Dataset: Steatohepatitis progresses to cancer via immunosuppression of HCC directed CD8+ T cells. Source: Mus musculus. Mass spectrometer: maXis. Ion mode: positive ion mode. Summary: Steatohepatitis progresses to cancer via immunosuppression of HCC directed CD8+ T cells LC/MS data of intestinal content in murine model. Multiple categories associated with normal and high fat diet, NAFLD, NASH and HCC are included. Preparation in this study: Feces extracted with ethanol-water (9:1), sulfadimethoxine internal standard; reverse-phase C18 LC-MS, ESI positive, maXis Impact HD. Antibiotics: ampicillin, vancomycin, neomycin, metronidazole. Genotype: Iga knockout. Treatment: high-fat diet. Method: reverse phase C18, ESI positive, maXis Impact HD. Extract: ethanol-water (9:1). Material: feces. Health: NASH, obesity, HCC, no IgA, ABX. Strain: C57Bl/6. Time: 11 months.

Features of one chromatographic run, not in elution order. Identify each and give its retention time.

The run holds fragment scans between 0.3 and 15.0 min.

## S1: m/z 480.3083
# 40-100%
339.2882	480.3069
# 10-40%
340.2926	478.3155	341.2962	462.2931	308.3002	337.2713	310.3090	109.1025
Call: Composition C23H47NO7P+; not identified further. Likely class: Glycerophospholipids. Estimated probability 0.97. tR 482 s.
Annotated peaks: 480.3069 = precursor; 339.2882 = C21H39O3+; 337.2713 = C21H37O3+; 310.3090 = C20H40NO+; 109.1025 = C8H13+

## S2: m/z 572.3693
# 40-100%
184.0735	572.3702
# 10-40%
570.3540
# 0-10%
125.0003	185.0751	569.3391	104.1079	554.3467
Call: Fragments are those of a lysophosphatidylcholine. Mass fits LPC 22:4, C30H54NO7P, as [M+H]+. tR 466 s.
Annotated peaks: 572.3702 = precursor; 184.0735 = C5H15NO4P+; 125.0003 = C2H6O4P+

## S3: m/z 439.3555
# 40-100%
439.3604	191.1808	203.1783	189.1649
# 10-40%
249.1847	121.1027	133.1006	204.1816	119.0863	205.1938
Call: Composition C30H47O2+; not identified further. Likely class: Prenol lipids. Estimated probability 1.00. tR 430 s.
Annotated peaks: 439.3604 = precursor; 249.1847 = C16H25O2+; 205.1938 = C15H25+; 203.1783 = C15H23+; 191.1808 = C14H23+; 189.1649 = C14H21+; 133.1006 = C10H13+; 121.1027 = C9H13+; 119.0863 = C9H11+

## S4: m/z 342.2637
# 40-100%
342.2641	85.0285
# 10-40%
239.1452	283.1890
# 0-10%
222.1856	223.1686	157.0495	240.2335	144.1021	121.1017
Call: acylcarnitine; CAR 12:1; C19H35NO4; [M+H]+. tR 336 s.
Annotated peaks: 342.2641 = precursor; 283.1890 = C16H27O4+; 240.2335 = C15H30NO+; 223.1686 = C14H23O2+; 222.1856 = C14H24NO+; 157.0495 = C7H9O4+; 144.1021 = C7H14NO2+; 121.1017 = C9H13+; 85.0285 = C4H5O2+

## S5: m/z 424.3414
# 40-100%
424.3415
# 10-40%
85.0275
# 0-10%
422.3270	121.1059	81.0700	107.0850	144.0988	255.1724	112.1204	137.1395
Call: Composition C25H46NO4+; not identified further. Likely class: Fatty Acyls. Estimated probability 0.98. tR 458 s.
Annotated peaks: 424.3415 = precursor; 107.0850 = C8H11+; 85.0275 = C4H5O2+; 81.0700 = C6H9+

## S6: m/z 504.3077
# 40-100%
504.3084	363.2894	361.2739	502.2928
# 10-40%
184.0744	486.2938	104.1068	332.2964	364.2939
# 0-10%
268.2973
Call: Composition C25H47NO7P+; not identified further. Likely class: Glycerophospholipids. Estimated probability 0.99. tR 446 s.
Annotated peaks: 504.3084 = precursor; 363.2894 = C23H39O3+; 361.2739 = C23H37O3+; 332.2964 = C22H38NO+; 104.1068 = C5H14NO+

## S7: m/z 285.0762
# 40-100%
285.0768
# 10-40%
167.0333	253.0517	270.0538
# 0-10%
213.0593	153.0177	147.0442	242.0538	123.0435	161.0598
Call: Composition C16H13O5+; not identified further. Estimated probability 0.99. tR 339 s.
Annotated peaks: 285.0768 = precursor; 253.0517 = C15H9O4+; 167.0333 = C8H7O4+; 161.0598 = C10H9O2+; 153.0177 = C7H5O4+; 147.0442 = C9H7O2+; 123.0435 = C7H7O2+

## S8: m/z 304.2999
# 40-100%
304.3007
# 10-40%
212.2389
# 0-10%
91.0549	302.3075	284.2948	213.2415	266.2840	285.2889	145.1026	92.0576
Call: Benzododecinium, CCCCCCCCCCCC[N+](C)(C)Cc1ccccc1 or a close isomer (C21H38N, [M]+). Likely class: Benzene and substituted derivatives. Estimated probability 0.97. tR 436 s.
Annotated peaks: 304.3007 = precursor; 266.2840 = C18H36N+; 212.2389 = C14H30N+; 145.1026 = C11H13+; 91.0549 = C7H7+
Structure candidates for C21H38N [M]+, most likely first: Benzododecinium, CCCCCCCCCCCC[N+](C)(C)Cc1ccccc1: 97%; not listed: 3%

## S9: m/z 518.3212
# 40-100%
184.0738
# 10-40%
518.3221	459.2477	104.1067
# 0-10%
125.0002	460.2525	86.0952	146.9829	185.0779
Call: Composition C24H50NNaO7P+; not identified further. Likely class: Glycerophospholipids. Estimated probability 1.00. tR 451 s.
Annotated peaks: 518.3221 = precursor; 459.2477 = C21H41NaO7P+; 104.1067 = C5H14NO+

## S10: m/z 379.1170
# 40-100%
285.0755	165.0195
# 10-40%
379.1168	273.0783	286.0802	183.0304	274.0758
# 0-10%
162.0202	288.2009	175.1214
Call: Ion C22H19O6+, likely [M+H]+ of C22H18O6; structure open. Likely class: Diarylheptanoids. Estimated probability 0.95. tR 350 s.
Annotated peaks: 379.1168 = precursor; 285.0755 = C16H13O5+; 273.0783 = C15H13O5+; 183.0304 = C8H7O5+; 165.0195 = C8H5O4+
Structure candidates for C22H18O6 [M+H]+, most likely first: Phelligrin A, O=C1CC(c2ccc(O)cc2)Oc2cc(O)c(Cc3ccccc3O)c(O)c21: 13%; O=C1CC(c2ccc(O)cc2)Oc2c(Cc3ccccc3O)c(O)cc(O)c21 (in silico): 4%; not listed: 83%

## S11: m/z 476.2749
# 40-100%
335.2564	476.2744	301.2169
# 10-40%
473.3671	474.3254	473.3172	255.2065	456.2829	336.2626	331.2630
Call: Lipid: LPE 18:3 (C23H42NO7P, [M+H]+). tR 405 s.
Annotated peaks: 476.2744 = precursor; 335.2564 = C21H35O3+; 331.2630 = C22H35O2+; 301.2169 = C20H29O2+

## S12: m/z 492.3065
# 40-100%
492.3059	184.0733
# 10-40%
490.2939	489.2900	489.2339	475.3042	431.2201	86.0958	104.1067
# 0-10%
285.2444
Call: Lipid: LPC 16:2 (C24H46NO7P, [M+H]+). tR 386 s.
Annotated peaks: 492.3059 = precursor; 285.2444 = C17H33O3+; 184.0733 = C5H15NO4P+; 104.1067 = C5H14NO+; 86.0958 = C5H12N+

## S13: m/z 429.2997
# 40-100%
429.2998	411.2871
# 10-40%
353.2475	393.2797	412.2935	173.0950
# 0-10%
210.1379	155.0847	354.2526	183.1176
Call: Composition C27H41O4+; not identified further. Estimated probability 0.98. tR 432 s.
Annotated peaks: 429.2998 = precursor; 411.2871 = C27H39O3+; 393.2797 = C27H37O2+; 353.2475 = C24H33O2+; 183.1176 = C14H15+; 173.0950 = C12H13O+; 155.0847 = C12H11+

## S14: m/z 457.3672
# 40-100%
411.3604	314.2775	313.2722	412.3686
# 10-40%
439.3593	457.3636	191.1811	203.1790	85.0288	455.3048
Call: Composition C30H49O3+; not identified further. Estimated probability 1.00. tR 433 s.
Annotated peaks: 457.3636 = precursor; 439.3593 = C30H47O2+; 411.3604 = C29H47O+; 313.2722 = C19H37O3+; 203.1790 = C15H23+; 191.1811 = C14H23+; 85.0288 = C4H5O2+
Structure candidates for C30H48O3 [M+H]+, most likely first: Betulinic Acid, C=C(C)C1CCC2(C(=O)O)CCC3(C)C(CCC4C5(C)CCC(O)C(C)(C)C5CCC43C)C12: 11%; not listed: 89%

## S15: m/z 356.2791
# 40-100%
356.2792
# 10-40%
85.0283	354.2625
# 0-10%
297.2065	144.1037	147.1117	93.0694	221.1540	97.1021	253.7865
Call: [M+H]+ of CAR 13:1, C20H37NO4 (rule-based lipid annotation). tR 363 s.
Annotated peaks: 356.2792 = precursor; 297.2065 = C17H29O4+; 97.1021 = C7H13+; 93.0694 = C7H9+; 85.0283 = C4H5O2+

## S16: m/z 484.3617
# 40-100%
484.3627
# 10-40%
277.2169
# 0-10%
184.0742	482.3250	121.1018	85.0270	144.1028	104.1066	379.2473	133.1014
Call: Fragments are those of a acylcarnitine. Mass fits CAR 20:2;O2, C27H49NO6, as [M+H]+. tR 435 s.
Annotated peaks: 484.3627 = precursor; 277.2169 = C18H29O2+; 184.0742 = C12H10NO+; 144.1028 = C7H14NO2+; 133.1014 = C10H13+; 121.1018 = C9H13+; 104.1066 = C5H14NO+

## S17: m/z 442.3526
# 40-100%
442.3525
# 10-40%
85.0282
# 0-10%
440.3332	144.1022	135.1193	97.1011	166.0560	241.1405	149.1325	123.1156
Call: Fragments are those of a acylcarnitine. Mass fits CAR 18:1;O, C25H47NO5, as [M+H]+. tR 365 s.
Annotated peaks: 442.3525 = precursor; 149.1325 = C11H17+; 144.1022 = C7H14NO2+; 123.1156 = C9H15+; 97.1011 = C7H13+; 85.0282 = C4H5O2+

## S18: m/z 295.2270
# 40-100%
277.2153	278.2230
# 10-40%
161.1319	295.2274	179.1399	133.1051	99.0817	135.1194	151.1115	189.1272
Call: Composition C18H31O3+; not identified further. Likely class: Fatty Acyls. Estimated probability 1.00. tR 468 s.
Annotated peaks: 295.2274 = precursor; 277.2153 = C18H29O2+; 161.1319 = C12H17+; 151.1115 = C10H15O+; 99.0817 = C6H11O+

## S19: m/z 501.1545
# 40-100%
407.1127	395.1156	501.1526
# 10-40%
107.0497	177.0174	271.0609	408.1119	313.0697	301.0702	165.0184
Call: Ion C29H25O8+, likely [M+H]+ of C29H24O8; structure open. Likely class: Diarylheptanoids. Estimated probability 0.92. tR 355 s.
Annotated peaks: 501.1526 = precursor; 407.1127 = C23H19O7+; 395.1156 = C22H19O7+; 313.0697 = C17H13O6+; 301.0702 = C16H13O6+; 271.0609 = C15H11O5+; 177.0174 = C9H5O4+; 165.0184 = C8H5O4+; 107.0497 = C7H7O+
Structure candidates for C29H24O8 [M+H]+, most likely first: gericudranin D, O=C1c2c(O)c(Cc3ccc(O)cc3)c(O)c(Cc3ccc(O)cc3)c2OC(c2ccc(O)cc2)C1O: 13%; not listed: 87%

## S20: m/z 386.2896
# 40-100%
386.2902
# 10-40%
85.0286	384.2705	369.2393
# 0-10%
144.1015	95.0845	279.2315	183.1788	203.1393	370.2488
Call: Fragments are those of a acylcarnitine. Mass fits CAR 14:1;O, C21H39NO5, as [M+H]+. tR 342 s.
Annotated peaks: 386.2902 = precursor; 279.2315 = C18H31O2+; 144.1015 = C7H14NO2+; 95.0845 = C7H11+; 85.0286 = C4H5O2+

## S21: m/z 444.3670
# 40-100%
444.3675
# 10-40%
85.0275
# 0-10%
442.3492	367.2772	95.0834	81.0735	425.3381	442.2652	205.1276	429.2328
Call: Lipid: CAR 18:0;O (C25H49NO5, [M+H]+). tR 390 s.
Annotated peaks: 444.3675 = precursor; 85.0275 = C4H5O2+

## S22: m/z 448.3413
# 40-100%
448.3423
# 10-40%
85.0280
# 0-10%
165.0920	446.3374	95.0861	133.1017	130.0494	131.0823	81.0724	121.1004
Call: Composition C27H46NO4+; not identified further. Estimated probability 0.92. tR 462 s.
Annotated peaks: 448.3423 = precursor; 165.0920 = C10H13O2+; 133.1017 = C10H13+; 130.0494 = C5H8NO3+; 121.1004 = C9H13+; 95.0861 = C7H11+; 85.0280 = C4H5O2+

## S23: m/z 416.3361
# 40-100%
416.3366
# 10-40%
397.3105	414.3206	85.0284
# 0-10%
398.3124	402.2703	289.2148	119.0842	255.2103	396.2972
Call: acylcarnitine; CAR 16:0;O; C23H45NO5; [M+H]+. tR 345 s.
Annotated peaks: 416.3366 = precursor; 85.0284 = C4H5O2+

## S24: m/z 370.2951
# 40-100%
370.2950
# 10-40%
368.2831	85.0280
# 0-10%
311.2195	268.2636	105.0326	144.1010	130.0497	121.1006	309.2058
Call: Lipid: CAR 14:1 (C21H39NO4, [M+H]+). tR 388 s.
Annotated peaks: 370.2950 = precursor; 311.2195 = C18H31O4+; 268.2636 = C17H34NO+; 144.1010 = C7H14NO2+; 130.0497 = C5H8NO3+; 121.1006 = C9H13+; 105.0326 = C7H5O+; 85.0280 = C4H5O2+

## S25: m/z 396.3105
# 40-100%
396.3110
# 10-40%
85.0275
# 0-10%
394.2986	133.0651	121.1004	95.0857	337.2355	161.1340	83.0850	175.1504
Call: Level 3: CAR 16:2 | C23H41NO4 | [M+H]+. tR 412 s.
Annotated peaks: 396.3110 = precursor; 337.2355 = C20H33O4+; 161.1340 = C12H17+; 133.0651 = C9H9O+; 121.1004 = C9H13+; 95.0857 = C7H11+; 85.0275 = C4H5O2+; 83.0850 = C6H11+

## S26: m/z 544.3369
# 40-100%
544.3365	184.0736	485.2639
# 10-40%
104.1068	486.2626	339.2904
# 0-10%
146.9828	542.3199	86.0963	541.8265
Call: Composition C26H52NNaO7P+; not identified further. Likely class: Glycerophospholipids. Estimated probability 1.00. tR 461 s.
Annotated peaks: 544.3365 = precursor; 486.2626 = C22H42NNaO7P+; 485.2639 = C23H43NaO7P+; 146.9828 = C2H5NaO4P+; 104.1068 = C5H14NO+; 86.0963 = C5H12N+

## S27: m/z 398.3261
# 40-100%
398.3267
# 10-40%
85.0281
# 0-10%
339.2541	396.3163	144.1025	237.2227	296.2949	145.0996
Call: Fragments are those of a acylcarnitine. Mass fits CAR 16:1, C23H43NO4, as [M+H]+. tR 443 s.
Annotated peaks: 398.3267 = precursor; 339.2541 = C20H35O4+; 296.2949 = C19H38NO+; 237.2227 = C16H29O+; 144.1025 = C7H14NO2+; 85.0281 = C4H5O2+

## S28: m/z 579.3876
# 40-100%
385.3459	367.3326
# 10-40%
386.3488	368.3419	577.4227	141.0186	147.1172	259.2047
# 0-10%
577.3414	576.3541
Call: Composition C33H55O8+; not identified further. Likely class: Steroids and steroid derivatives. Estimated probability 0.97. tR 471 s.
Annotated peaks: 385.3459 = C27H45O+; 259.2047 = C18H27O+; 147.1172 = C11H15+; 141.0186 = C6H5O4+

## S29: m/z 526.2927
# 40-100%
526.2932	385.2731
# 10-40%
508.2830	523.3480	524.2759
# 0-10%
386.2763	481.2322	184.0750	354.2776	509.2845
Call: Composition C27H45NO7P+; not identified further. Likely class: Glycerophospholipids. Estimated probability 1.00. tR 431 s.
Annotated peaks: 526.2932 = precursor; 508.2830 = C27H43NO6P+; 481.2322 = C25H38O7P+; 385.2731 = C25H37O3+

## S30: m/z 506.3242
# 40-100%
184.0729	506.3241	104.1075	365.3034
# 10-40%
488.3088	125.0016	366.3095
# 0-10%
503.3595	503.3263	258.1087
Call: Composition C25H49NO7P+; not identified further. Likely class: Glycerophospholipids. Estimated probability 1.00. tR 474 s.
Annotated peaks: 506.3241 = precursor; 365.3034 = C23H41O3+; 258.1087 = C8H21NO6P+; 184.0729 = C5H15NO4P+; 104.1075 = C5H14NO+

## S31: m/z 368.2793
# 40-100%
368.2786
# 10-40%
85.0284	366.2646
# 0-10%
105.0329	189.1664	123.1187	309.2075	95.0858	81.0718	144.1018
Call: Level 3: CAR 14:2 | C21H37NO4 | [M+H]+. tR 362 s.
Annotated peaks: 368.2786 = precursor; 309.2075 = C18H29O4+; 144.1018 = C7H14NO2+; 105.0329 = C7H5O+; 95.0858 = C7H11+; 85.0284 = C4H5O2+

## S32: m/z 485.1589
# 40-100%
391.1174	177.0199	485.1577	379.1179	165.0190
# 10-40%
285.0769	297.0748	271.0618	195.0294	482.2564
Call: Ion C29H25O7+, likely [M+H]+ of C29H24O7; structure open. Likely class: Diarylheptanoids. Estimated probability 0.97. tR 404 s.
Annotated peaks: 485.1577 = precursor; 391.1174 = C23H19O6+; 379.1179 = C22H19O6+; 297.0748 = C17H13O5+; 285.0769 = C16H13O5+; 271.0618 = C15H11O5+; 195.0294 = C9H7O5+; 177.0199 = C9H5O4+; 165.0190 = C8H5O4+
Structure candidates for C29H24O7 [M+H]+, most likely first: O=C1CC(c2ccc(O)cc2)Oc2c(Cc3cccc(O)c3)c(O)c(Cc3ccccc3O)c(O)c21 (in silico): 8%; O=C1c2c(O)c(Cc3ccc(O)cc3)c(O)c(Cc3ccc(O)cc3)c2OC(c2ccccc2)C1O: 6%; not listed: 86%

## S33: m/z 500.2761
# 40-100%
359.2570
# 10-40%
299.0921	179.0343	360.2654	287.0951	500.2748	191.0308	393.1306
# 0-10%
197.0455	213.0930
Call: LPE 20:5, C25H42NO7P, [M+H]+; lysophosphatidylethanolamine by its class-specific fragments. tR 399 s.
Annotated peaks: 500.2748 = precursor; 360.2654 = C19H39NO3P+; 359.2570 = C23H35O3+; 213.0930 = C14H13O2+; 191.0308 = C3H12O7P+; 179.0343 = C9H7O4+

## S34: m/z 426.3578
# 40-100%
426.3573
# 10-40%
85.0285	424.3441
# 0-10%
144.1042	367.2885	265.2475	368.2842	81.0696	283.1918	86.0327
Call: Composition C25H48NO4+; not identified further. Likely class: Fatty Acyls. Estimated probability 0.98. tR 492 s.
Annotated peaks: 426.3573 = precursor; 283.1918 = C16H27O4+; 85.0285 = C4H5O2+; 81.0696 = C6H9+
